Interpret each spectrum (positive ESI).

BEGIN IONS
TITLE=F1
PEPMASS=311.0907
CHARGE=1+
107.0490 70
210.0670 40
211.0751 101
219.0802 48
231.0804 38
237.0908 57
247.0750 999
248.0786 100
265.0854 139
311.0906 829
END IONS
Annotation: Composition C18H15O5+; not identified further. Estimated probability 1.00. It comes off at 191 s.
Peaks:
311.0906: precursor
265.0854: C17H13O3+ loss of CH2O2
247.0750: C17H11O2+ loss of CH2O2 + H2O
237.0908: C16H13O2+ loss of C2H2O3
219.0802: C16H11O+ loss of C2H4O4
211.0751: C14H11O2+
107.0490: C7H7O+

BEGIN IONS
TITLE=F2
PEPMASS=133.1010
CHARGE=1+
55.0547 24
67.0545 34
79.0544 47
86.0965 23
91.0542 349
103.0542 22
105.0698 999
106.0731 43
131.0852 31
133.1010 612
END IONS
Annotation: Composition C10H13+; not identified further. Estimated probability 1.00. It comes off at 192 s.
Peaks:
133.1010: precursor
105.0698: C8H9+ loss of C2H4
91.0542: C7H7+ loss of C3H6
79.0544: C6H7+ loss of C4H6

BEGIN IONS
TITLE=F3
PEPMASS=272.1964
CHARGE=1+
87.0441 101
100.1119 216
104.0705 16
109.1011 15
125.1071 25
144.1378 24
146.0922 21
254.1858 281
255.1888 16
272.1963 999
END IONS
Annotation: Ion formula probably C13H26N3O3+. Estimated probability 0.82. It comes off at 193 s.
Peaks:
272.1963: precursor
254.1858: C13H24N3O2+ loss of H2O
146.0922: C5H12N3O2+
144.1378: C8H18NO+
125.1071: C7H13N2+
109.1011: C8H13+
104.0705: C4H10NO2+
100.1119: C6H14N+
87.0441: C4H7O2+

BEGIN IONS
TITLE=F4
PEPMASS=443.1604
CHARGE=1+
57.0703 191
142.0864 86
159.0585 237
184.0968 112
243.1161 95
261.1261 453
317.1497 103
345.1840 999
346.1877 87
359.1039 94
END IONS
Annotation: Likely formula C16H31N2O8PS ([M+H]+, ion C16H32N2O8PS+). Estimated probability 0.91. It comes off at 194 s.
Peaks:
359.1039: C11H24N2O7PS+ loss of C5H8O
345.1840: C16H29N2O4S+ loss of H3PO4
317.1497: C15H26O5P+
261.1261: C11H21N2O3S+
243.1161: C11H19N2O2S+
184.0968: C9H14NO3+
159.0585: C6H11N2OS+
142.0864: C7H12NO2+
57.0703: C4H9+

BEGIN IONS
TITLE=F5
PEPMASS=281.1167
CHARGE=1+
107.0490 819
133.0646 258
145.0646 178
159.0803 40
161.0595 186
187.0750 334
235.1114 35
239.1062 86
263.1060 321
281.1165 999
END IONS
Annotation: Composition C18H17O3+; not identified further. Estimated probability 1.00. It comes off at 196 s.
Peaks:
281.1165: precursor
263.1060: C18H15O2+ loss of H2O
239.1062: C16H15O2+ loss of C2H2O
235.1114: C17H15O+ loss of CH2O2
187.0750: C12H11O2+ loss of C6H6O
161.0595: C10H9O2+
159.0803: C11H11O+
145.0646: C10H9O+
133.0646: C9H9O+
107.0490: C7H7O+

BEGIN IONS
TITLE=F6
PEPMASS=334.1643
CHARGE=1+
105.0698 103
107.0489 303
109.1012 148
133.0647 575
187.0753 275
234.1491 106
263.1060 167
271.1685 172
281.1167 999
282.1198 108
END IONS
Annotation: Likely formula C18H20O5 ([M+NH4]+, ion C18H24NO5+). Estimated probability 0.95. It comes off at 196 s.
Possible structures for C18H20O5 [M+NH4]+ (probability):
O=C(O)C(Cc1cccc(O)c1)C(CO)Cc1cccc(O)c1 (in silico), p=17%
none of these, p=83%
Peaks:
281.1167: C18H17O3+ loss of 2 H2O + NH3
263.1060: C18H15O2+ loss of H9NO3
234.1491: C14H20NO2+
187.0753: C12H11O2+
133.0647: C9H9O+
109.1012: C8H13+
107.0489: C7H7O+
105.0698: C8H9+

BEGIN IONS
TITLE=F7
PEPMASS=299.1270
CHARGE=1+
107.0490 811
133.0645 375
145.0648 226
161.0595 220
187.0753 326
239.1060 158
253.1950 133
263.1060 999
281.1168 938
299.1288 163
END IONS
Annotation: [M+H]+ of C18H18O4. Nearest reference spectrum Enterolactone, O=C1OCC(Cc2cccc(O)c2)C1Cc1cccc(O)c1; the fit is partial, so an isomer is as likely. It comes off at 197 s.
Peaks:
299.1288: precursor
281.1168: C18H17O3+ loss of H2O
263.1060: C18H15O2+ loss of 2 H2O
239.1060: C16H15O2+ loss of C2H4O2
187.0753: C12H11O2+
161.0595: C10H9O2+
145.0648: C10H9O+
133.0645: C9H9O+
107.0490: C7H7O+

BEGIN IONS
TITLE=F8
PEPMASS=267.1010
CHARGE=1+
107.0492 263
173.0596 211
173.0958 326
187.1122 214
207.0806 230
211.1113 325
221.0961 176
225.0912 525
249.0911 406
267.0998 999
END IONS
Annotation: Formula only (level 4): ion C17H15O3+; adduct uncertain. It comes off at 197 s.
Peaks:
267.0998: precursor
249.0911: C17H13O2+ loss of H2O
225.0912: C15H13O2+ loss of C2H2O
221.0961: C16H13O+ loss of CH2O2
211.1113: C15H15O+ loss of C2O2
207.0806: C15H11O+ loss of C2H4O2
173.0596: C11H9O2+ loss of C6H6O
107.0492: C7H7O+

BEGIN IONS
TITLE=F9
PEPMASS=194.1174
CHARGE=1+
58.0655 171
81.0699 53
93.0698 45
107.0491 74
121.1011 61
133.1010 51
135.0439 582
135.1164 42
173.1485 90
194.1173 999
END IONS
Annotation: Composition C11H16NO2+; not identified further. Estimated probability 1.00. It comes off at 197 s.
Possible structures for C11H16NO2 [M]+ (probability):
(4-carboxyphenyl)methyl-trimethylazanium, C[N+](C)(C)Cc1ccc(C(=O)O)cc1, p=30%
none of these, p=70%
Peaks:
194.1173: precursor
135.1164: C10H15+ loss of CHNO2
135.0439: C8H7O2+ loss of C3H9N
133.1010: C10H13+ loss of CH3NO2
121.1011: C9H13+ loss of C2H3NO2
107.0491: C7H7O+ loss of C4H9NO
93.0698: C7H9+
81.0699: C6H9+
58.0655: C3H8N+

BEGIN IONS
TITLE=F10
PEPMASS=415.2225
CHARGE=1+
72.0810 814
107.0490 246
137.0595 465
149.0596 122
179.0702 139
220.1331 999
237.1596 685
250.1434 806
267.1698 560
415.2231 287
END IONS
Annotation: Likely formula C23H30N2O5 ([M+H]+, ion C23H31N2O5+). Estimated probability 1.00. It comes off at 200 s.
Possible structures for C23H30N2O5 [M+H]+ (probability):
COc1cc(CCC(=O)NCCCCNC(=O)CCc2ccc(O)cc2)ccc1O (in silico), p=21%
none of these, p=79%
Peaks:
415.2231: precursor
267.1698: C14H23N2O3+
250.1434: C14H20NO3+
237.1596: C13H21N2O2+
220.1331: C13H18NO2+
179.0702: C10H11O3+
149.0596: C9H9O2+
137.0595: C8H9O2+
107.0490: C7H7O+
72.0810: C4H10N+

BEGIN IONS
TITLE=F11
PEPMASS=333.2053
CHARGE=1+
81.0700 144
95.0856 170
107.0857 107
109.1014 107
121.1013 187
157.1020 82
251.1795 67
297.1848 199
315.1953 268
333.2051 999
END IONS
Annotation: Formula only (level 4): ion C20H29O4+; adduct uncertain. It comes off at 200 s.
Peaks:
333.2051: precursor
315.1953: C20H27O3+ loss of H2O
297.1848: C20H25O2+ loss of 2 H2O
251.1795: C19H23+ loss of CH6O4
157.1020: C12H13+
121.1013: C9H13+
109.1014: C8H13+
107.0857: C8H11+
95.0856: C7H11+
81.0700: C6H9+

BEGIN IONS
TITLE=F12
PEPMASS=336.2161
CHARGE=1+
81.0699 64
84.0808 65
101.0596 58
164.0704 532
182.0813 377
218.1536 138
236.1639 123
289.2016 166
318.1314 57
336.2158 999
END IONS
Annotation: Composition C19H30NO4+; not identified further. Estimated probability 0.95. It comes off at 200 s.
Peaks:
336.2158: precursor
236.1639: C14H22NO2+
218.1536: C14H20NO+
182.0813: C9H12NO3+
164.0704: C9H10NO2+
101.0596: C5H9O2+
84.0808: C5H10N+
81.0699: C6H9+

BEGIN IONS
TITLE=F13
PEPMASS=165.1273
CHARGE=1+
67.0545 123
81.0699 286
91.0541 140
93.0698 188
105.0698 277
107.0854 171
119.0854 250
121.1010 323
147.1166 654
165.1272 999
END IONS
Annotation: Composition C11H17O+; not identified further. May be an in-source fragment. Estimated probability 1.00. It comes off at 201 s.
Peaks:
165.1272: precursor
147.1166: C11H15+ loss of H2O
121.1010: C9H13+ loss of C2H4O
119.0854: C9H11+ loss of C2H6O
107.0854: C8H11+ loss of C3H6O
105.0698: C8H9+ loss of C3H8O
93.0698: C7H9+ loss of C4H8O
91.0541: C7H7+ loss of C4H10O
81.0699: C6H9+ loss of C5H8O
67.0545: C5H7+ loss of C6H10O

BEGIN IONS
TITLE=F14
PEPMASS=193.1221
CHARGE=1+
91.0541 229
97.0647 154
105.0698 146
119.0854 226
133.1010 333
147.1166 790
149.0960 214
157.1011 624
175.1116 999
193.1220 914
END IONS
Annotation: Composition C12H17O2+; not identified further. Estimated probability 1.00. It comes off at 201 s.
Peaks:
193.1220: precursor
175.1116: C12H15O+ loss of H2O
157.1011: C12H13+ loss of 2 H2O
149.0960: C10H13O+ loss of C2H4O
147.1166: C11H15+ loss of CH2O2
133.1010: C10H13+ loss of C2H4O2
119.0854: C9H11+ loss of C3H6O2
105.0698: C8H9+ loss of C4H8O2
97.0647: C6H9O+ loss of C6H8O
91.0541: C7H7+

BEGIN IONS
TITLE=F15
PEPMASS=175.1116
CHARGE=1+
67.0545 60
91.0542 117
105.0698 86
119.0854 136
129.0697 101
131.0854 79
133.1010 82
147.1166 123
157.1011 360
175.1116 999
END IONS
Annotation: Composition C12H15O+; not identified further. May be an in-source fragment. Estimated probability 1.00. It comes off at 202 s.
Peaks:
175.1116: precursor
157.1011: C12H13+ loss of H2O
147.1166: C11H15+ loss of CO
133.1010: C10H13+ loss of C2H2O
131.0854: C10H11+ loss of C2H4O
129.0697: C10H9+ loss of C2H6O
119.0854: C9H11+ loss of C3H4O
105.0698: C8H9+ loss of C4H6O
91.0542: C7H7+ loss of C5H8O
67.0545: C5H7+

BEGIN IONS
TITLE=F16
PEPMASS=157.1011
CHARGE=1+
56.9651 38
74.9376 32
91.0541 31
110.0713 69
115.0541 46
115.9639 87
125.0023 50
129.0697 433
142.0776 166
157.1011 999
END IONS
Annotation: Composition C12H13+; not identified further. Estimated probability 1.00. It comes off at 202 s.
Peaks:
157.1011: precursor
142.0776: C11H10+•
129.0697: C10H9+ loss of C2H4
115.0541: C9H7+ loss of C3H6
91.0541: C7H7+ loss of C5H6

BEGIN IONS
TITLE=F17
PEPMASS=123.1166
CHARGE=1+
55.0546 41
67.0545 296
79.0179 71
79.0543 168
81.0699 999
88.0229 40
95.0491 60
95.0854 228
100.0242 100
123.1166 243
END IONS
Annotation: Composition C9H15+; not identified further. May be an in-source fragment. Estimated probability 1.00. It comes off at 203 s.
Peaks:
123.1166: precursor
95.0854: C7H11+ loss of C2H4
81.0699: C6H9+ loss of C3H6
79.0543: C6H7+ loss of C3H8
67.0545: C5H7+ loss of C4H8
55.0546: C4H7+ loss of C5H8

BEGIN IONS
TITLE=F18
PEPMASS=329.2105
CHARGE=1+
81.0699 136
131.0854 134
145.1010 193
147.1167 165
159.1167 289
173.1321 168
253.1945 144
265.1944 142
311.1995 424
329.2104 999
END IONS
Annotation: Level 3: related to the [M+H-H2O]+ ion of Gitoxigenin, CC12CCC(O)CC1CCC1C2CCC2(C)C(C3=CC(=O)OC3)C(O)CC12O, with -C2H4O (-44.0262 Da). That gives C21H29O3+. Treat the relationship as a lead only. It comes off at 204 s.
Peaks:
329.2104: precursor
311.1995: C21H27O2+ loss of H2O
265.1944: C20H25+ loss of CH2O2 + H2O
173.1321: C13H17+
159.1167: C12H15+
147.1167: C11H15+
145.1010: C11H13+
131.0854: C10H11+
81.0699: C6H9+

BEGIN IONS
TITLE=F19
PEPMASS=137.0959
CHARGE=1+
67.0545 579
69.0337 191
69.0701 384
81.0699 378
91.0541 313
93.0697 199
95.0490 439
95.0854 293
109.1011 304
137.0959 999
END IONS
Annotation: Composition C9H13O+; not identified further. Estimated probability 1.00. It comes off at 206 s.
Peaks:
137.0959: precursor
109.1011: C8H13+ loss of CO
95.0854: C7H11+ loss of C2H2O
95.0490: C6H7O+ loss of C3H6
93.0697: C7H9+ loss of C2H4O
91.0541: C7H7+ loss of C2H6O
81.0699: C6H9+ loss of C3H4O
69.0701: C5H9+ loss of C4H4O
69.0337: C4H5O+ loss of C5H8
67.0545: C5H7+ loss of C4H6O

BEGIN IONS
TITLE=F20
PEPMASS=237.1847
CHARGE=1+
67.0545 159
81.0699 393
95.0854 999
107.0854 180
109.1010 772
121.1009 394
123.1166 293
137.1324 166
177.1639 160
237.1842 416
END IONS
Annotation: Likely formula C15H24O2 ([M+H]+, ion C15H25O2+). Estimated probability 0.86. It comes off at 207 s.
Peaks:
237.1842: precursor
177.1639: C13H21+ loss of C2H4O2
137.1324: C10H17+
123.1166: C9H15+
121.1009: C9H13+
109.1010: C8H13+
107.0854: C8H11+
95.0854: C7H11+
81.0699: C6H9+
67.0545: C5H7+

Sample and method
Source: Mus musculus
MS platform: Q Exactive
Sample: latitude and longitude as deposited: 42.06 N, 87.67 W; time: surgery; sleep: ad libitum; strain: C57BL/6N; extract: methanol-water (1:1); method: C18 reverse phase, positive mode, Q Exactive; treatment: BBS (control); material: stool
Dataset: ONR Primary - Stool
MassIVE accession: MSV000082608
